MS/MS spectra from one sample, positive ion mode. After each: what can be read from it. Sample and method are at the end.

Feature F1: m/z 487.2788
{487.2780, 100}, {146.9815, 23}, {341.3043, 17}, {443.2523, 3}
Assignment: Likely formula C23H45O7P ([M+Na]+, ion C23H45NaO7P+). Likely class: Glycerophospholipids. tR 9.2 min.
Chance of each structure for C23H45O7P [M+Na]+: CCCCCCCCCCCCCCCCCC(=O)OCC(O)COP1(=O)OCCO1 (in silico) 0.19; not listed 0.81

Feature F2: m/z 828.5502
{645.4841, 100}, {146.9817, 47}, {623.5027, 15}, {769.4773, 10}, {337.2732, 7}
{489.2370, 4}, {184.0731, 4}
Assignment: Likely formula C46H80NO8P ([M+Na]+, ion C46H80NNaO8P+). Likely class: Glycerophospholipids. tR 17.5 min.

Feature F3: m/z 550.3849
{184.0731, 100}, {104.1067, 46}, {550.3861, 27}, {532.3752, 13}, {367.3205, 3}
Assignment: Lipid: LPC 20:1 (C28H56NO7P, [M+H]+). Double-bond position and branching are not determined. tR 9.3 min.

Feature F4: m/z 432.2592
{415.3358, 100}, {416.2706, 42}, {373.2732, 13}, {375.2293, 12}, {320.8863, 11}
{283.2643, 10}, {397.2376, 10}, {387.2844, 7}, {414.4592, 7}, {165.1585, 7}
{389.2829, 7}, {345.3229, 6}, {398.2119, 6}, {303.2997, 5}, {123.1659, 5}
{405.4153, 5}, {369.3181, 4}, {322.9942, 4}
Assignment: No confident match or formula. tR 9.7 min.

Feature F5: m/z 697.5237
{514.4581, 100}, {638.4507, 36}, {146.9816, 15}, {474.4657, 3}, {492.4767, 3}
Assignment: Lipid SM 32:1;O2 (C37H75N2O6P, [M+Na]+); chains and positions are not fixed. tR 16.1 min.

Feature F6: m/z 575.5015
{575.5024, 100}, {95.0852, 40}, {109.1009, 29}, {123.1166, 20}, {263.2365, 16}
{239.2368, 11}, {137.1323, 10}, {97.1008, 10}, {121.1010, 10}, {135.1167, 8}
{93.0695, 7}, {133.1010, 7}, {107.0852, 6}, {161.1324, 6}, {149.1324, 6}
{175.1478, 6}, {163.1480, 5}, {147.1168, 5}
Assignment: Ion formula C37H67O4+; adduct and structure open. tR 15.2 min.

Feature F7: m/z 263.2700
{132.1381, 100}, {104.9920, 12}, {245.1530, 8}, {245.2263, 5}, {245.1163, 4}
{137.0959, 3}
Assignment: No confident match or formula. tR 12.8 min.

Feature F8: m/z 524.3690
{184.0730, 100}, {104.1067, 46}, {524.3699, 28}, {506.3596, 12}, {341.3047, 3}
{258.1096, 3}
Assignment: lysophosphatidylcholine; LPC 18:0; C26H54NO7P; [M+H]+. The spectrum gives chain length, not branching or attachment site. tR 9.2 min.

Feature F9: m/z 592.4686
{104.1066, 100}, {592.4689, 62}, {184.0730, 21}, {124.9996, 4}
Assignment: Lipid LPC O-24:1 (C32H66NO6P, [M+H]+); chains and positions are not fixed. tR 14.7 min.

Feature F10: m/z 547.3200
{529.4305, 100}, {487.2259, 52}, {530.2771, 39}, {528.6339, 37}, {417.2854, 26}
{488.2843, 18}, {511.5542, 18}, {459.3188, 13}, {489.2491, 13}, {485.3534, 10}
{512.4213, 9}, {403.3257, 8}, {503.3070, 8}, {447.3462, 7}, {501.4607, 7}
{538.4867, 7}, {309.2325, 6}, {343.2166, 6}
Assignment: Unassigned. tR 9.5 min.

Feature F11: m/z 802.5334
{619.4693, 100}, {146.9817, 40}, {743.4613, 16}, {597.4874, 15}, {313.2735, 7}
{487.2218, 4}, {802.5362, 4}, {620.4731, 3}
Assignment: Likely formula C44H78NO8P ([M+Na]+, ion C44H78NNaO8P+). Likely class: Glycerophospholipids. tR 17.4 min.

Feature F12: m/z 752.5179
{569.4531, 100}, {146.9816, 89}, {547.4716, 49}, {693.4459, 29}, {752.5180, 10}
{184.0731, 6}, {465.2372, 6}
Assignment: Likely formula C40H76NO8P ([M+Na]+, ion C40H76NNaO8P+). Likely class: Glycerophospholipids. tR 16.9 min.

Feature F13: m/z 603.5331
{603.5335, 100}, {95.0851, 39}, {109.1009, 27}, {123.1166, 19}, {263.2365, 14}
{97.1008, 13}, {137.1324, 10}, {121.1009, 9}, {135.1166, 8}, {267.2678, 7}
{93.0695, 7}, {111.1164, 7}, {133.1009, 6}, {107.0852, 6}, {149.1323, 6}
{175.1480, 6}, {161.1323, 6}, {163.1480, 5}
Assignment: Likely formula C39H72O5 ([M+H-H2O]+, ion C39H71O4+). Likely class: Glycerolipids. tR 17.1 min.

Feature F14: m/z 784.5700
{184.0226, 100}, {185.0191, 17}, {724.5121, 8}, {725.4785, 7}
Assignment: Unknown. tR 18.0 min.

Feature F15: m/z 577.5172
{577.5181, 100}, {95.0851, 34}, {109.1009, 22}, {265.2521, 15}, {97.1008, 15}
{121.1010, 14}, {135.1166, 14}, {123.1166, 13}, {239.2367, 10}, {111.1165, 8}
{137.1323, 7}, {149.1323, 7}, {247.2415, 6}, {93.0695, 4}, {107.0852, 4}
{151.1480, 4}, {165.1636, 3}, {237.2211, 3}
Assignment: Ion formula C37H69O4+; adduct and structure open. Likely class: Glycerolipids. tR 16.6 min.

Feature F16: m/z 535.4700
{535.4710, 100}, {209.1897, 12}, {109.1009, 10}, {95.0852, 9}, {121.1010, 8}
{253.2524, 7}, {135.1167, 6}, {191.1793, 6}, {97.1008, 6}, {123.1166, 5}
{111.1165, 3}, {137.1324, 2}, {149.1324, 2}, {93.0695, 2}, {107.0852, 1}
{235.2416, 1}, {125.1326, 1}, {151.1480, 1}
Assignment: Ion formula C34H63O4+; adduct and structure open. Likely class: Glycerolipids. tR 13.7 min.

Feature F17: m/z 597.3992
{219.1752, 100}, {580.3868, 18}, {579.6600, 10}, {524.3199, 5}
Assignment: No confident match or formula. tR 9.3 min.

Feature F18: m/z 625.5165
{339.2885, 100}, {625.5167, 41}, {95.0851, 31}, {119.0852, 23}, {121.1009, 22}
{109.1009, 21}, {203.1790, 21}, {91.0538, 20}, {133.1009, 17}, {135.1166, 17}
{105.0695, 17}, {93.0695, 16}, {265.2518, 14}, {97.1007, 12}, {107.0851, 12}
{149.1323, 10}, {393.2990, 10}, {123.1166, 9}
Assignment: Likely formula C41H70O5 ([M+H-H2O]+, ion C41H69O4+). Likely class: Glycerolipids. tR 15.3 min.

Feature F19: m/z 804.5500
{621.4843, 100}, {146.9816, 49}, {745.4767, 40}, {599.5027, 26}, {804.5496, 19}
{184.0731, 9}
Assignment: Likely formula C44H80NO8P ([M+Na]+, ion C44H80NNaO8P+). Likely class: Glycerophospholipids. tR 17.8 min.

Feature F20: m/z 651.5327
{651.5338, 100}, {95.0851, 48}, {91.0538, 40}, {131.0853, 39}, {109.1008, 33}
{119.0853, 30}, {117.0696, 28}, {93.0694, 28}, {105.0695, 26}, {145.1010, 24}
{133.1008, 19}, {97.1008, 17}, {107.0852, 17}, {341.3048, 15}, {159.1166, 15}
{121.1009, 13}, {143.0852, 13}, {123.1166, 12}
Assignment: Likely formula C43H72O5 ([M+H-H2O]+, ion C43H71O4+). tR 16.7 min.

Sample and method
MS platform: LTQ Velos ETD
Run type: pooled QC
Method: LC-MS/MS lipidomics positive mode
Dataset: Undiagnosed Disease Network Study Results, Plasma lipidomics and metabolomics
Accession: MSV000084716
